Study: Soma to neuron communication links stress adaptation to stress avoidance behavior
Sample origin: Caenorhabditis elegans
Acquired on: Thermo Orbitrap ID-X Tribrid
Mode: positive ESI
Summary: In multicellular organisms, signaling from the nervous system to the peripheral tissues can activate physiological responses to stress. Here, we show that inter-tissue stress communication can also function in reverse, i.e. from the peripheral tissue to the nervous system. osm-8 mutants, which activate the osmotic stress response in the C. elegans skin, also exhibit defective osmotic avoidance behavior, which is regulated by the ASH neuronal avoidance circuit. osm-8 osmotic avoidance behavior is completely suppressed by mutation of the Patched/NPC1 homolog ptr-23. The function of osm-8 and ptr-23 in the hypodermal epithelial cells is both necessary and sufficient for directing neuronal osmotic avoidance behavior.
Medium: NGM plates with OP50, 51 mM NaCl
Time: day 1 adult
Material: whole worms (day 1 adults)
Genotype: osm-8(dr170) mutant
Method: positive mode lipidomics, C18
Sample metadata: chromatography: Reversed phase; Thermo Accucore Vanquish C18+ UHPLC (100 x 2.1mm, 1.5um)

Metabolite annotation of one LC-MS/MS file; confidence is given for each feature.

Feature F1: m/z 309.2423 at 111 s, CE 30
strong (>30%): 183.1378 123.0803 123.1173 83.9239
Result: Composition C19H33O3+; not identified further.
Peaks: 183.1378 C11H19O2+ | 123.1173 C9H15+ | 123.0803 C8H11O+
Candidates for C19H32O3 [M+H]+, with the chance of each: CCCCC(CC)CC1(CC)C=C(CC)C(=CC(=O)OC)O1 0.08 | CC(C)(C)C(=O)OCC1C(=O)CCC2C(C)(C)CCCC12C 0.04 | something else 0.88

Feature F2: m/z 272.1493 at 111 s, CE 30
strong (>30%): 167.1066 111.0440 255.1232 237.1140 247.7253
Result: Ion C13H22NO5+, likely [M+NH4]+ of C13H18O5; structure open.
Peaks: 255.1232 C13H19O5+ loss of NH3 | 167.1066 C10H15O2+ | 111.0440 C6H7O2+

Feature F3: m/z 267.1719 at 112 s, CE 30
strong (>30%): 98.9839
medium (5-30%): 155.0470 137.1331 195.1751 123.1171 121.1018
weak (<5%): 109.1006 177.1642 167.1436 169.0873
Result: C12H27O4P, seen as [M+H]+; assigned to Tributyl phosphate, CCCCOP(=O)(OCCCC)OCCCC.
Peaks: 167.1436 C11H19O+ | 155.0470 C4H12O4P+ | 137.1331 C10H17+ | 123.1171 C9H15+ | 121.1018 C9H13+ | 109.1006 C8H13+ | 98.9839 H4O4P+
Candidates for C12H27O4P [M+H]+, with the chance of each: Tributyl phosphate, CCCCOP(=O)(OCCCC)OCCCC 0.94 | something else 0.06

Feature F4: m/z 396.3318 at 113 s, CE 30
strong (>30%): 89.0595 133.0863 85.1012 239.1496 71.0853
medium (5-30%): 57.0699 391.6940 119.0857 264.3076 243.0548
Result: Ion C20H46NO6+, likely [M+NH4]+ of C20H42O6; structure open.
Peaks: 133.0863 C6H13O3+ | 119.0857 C9H11+ | 89.0595 C4H9O2+ | 85.1012 C6H13+ | 71.0853 C5H11+ | 57.0699 C4H9+
Candidates for C20H42O6 [M+NH4]+, with the chance of each: 2-[2-[2-[2-(2-decoxyethoxy)ethoxy]ethoxy]ethoxy]ethanol, CCCCCCCCCCOCCOCCOCCOCCOCCO 0.52 | CCCCC(C)CCCCOCCOCCOCCOCCOCCO 0.06 | CCCCCCC(C)CCOCCOCCOCCOCCOCCO 0.05 | CC(C)CCCCCCCOCCOCCOCCOCCOCCO 0.04 | CCCCCC(C)CCCOCCOCCOCCOCCOCCO 0.04 | something else 0.29

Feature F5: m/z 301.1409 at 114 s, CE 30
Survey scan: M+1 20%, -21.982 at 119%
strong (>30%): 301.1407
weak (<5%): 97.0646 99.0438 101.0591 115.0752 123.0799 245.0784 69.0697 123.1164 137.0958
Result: Ion C16H22NaO4+, likely [M+Na]+ of C16H22O4; structure open.
Peaks: 301.1407 C16H22NaO4+ (precursor) | 245.0784 C12H14NaO4+ loss of C4H8 | 137.0958 C9H13O+ | 123.1164 C9H15+ | 123.0799 C8H11O+ | 115.0752 C6H11O2+ | 101.0591 C5H9O2+ | 99.0438 C5H7O2+ | 97.0646 C6H9O+ | 69.0697 C5H9+
Candidates for C16H22O4 [M+Na]+, with the chance of each: Dibutyl phthalate, CCCCOC(=O)c1ccccc1C(=O)OCCCC 0.30 | Dibutyl terephthalate, CCCCOC(=O)c1ccc(C(=O)OCCCC)cc1 0.11 | Diisobutyl phthalate, CC(C)COC(=O)c1ccccc1C(=O)OCC(C)C 0.06 | something else 0.53

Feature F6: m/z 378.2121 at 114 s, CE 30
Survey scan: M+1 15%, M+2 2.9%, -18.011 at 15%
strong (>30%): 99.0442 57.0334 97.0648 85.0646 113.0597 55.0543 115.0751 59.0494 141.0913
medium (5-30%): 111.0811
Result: Ion C17H32NO8+, likely [M+NH4]+ of C17H28O8; structure open.
Peaks: 141.0913 C8H13O2+ | 115.0751 C6H11O2+ | 113.0597 C6H9O2+ | 111.0811 C7H11O+ | 99.0442 C5H7O2+ | 97.0648 C6H9O+ | 85.0646 C5H9O+ | 59.0494 C3H7O+ | 57.0334 C3H5O+ | 55.0543 C4H7+
Candidates for C17H28O8 [M+NH4]+, with the chance of each: C(OCC(COCC1CO1)(COCC1CO1)COCC1CO1)C1CO1 0.28 | CCC(=O)OCC(COC(=O)CC)(COC(=O)CC)COC(=O)CC 0.05 | something else 0.67

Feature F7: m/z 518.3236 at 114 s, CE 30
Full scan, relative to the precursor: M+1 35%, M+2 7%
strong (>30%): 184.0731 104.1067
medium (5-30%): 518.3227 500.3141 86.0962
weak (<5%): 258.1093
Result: lysophosphatidylcholine; LPC 18:3; C26H48NO7P; [M+H]+.
Peaks: 518.3227 C26H49NO7P+ (precursor) | 500.3141 C26H47NO6P+ loss of H2O | 184.0731 C5H15NO4P+ | 104.1067 C5H14NO+ | 86.0962 C5H12N+

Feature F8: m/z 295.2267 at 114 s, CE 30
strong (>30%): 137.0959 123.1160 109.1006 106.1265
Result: Composition C18H31O3+; not identified further.
Peaks: 137.0959 C9H13O+ | 123.1160 C9H15+ | 109.1006 C8H13+

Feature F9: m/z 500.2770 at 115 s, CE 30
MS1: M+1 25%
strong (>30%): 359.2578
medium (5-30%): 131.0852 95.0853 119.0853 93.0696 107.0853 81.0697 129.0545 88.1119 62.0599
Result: Fragments are those of a lysophosphatidylethanolamine. Mass fits LPE 20:5, C25H42NO7P, as [M+H]+. The chain is known only by its carbons and double bonds.
Peaks: 359.2578 C23H35O3+ | 131.0852 C10H11+ | 129.0545 C6H9O3+ | 119.0853 C9H11+ | 107.0853 C8H11+ | 95.0853 C7H11+ | 93.0696 C7H9+ | 88.1119 C5H14N+ | 81.0697 C6H9+ | 62.0599 C2H8NO+

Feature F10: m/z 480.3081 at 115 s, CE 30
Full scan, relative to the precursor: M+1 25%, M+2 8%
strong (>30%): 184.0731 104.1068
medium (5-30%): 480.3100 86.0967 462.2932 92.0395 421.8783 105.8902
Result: LPC 15:1, C23H46NO7P, [M+H]+; lysophosphatidylcholine by its class-specific fragments.
Peaks: 480.3100 C23H47NO7P+ (precursor) | 184.0731 C5H15NO4P+ | 104.1068 C5H14NO+ | 86.0967 C5H12N+

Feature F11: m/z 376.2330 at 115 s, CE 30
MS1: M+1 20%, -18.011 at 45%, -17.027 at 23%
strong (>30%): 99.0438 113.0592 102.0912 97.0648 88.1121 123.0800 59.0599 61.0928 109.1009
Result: Tentative composition C18H34NO7+.
Peaks: 123.0800 C8H11O+ | 113.0592 C6H9O2+ | 109.1009 C8H13+ | 102.0912 C5H12NO+ | 99.0438 C5H7O2+ | 97.0648 C6H9O+ | 88.1121 C5H14N+

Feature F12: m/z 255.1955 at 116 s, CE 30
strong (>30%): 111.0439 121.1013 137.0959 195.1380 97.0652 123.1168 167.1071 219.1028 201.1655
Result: Composition C15H27O3+; not identified further.
Peaks: 195.1380 C12H19O2+ loss of C3H8O | 167.1071 C10H15O2+ loss of C5H12O | 137.0959 C9H13O+ | 123.1168 C9H15+ | 121.1013 C9H13+ | 111.0439 C6H7O2+ | 97.0652 C6H9O+
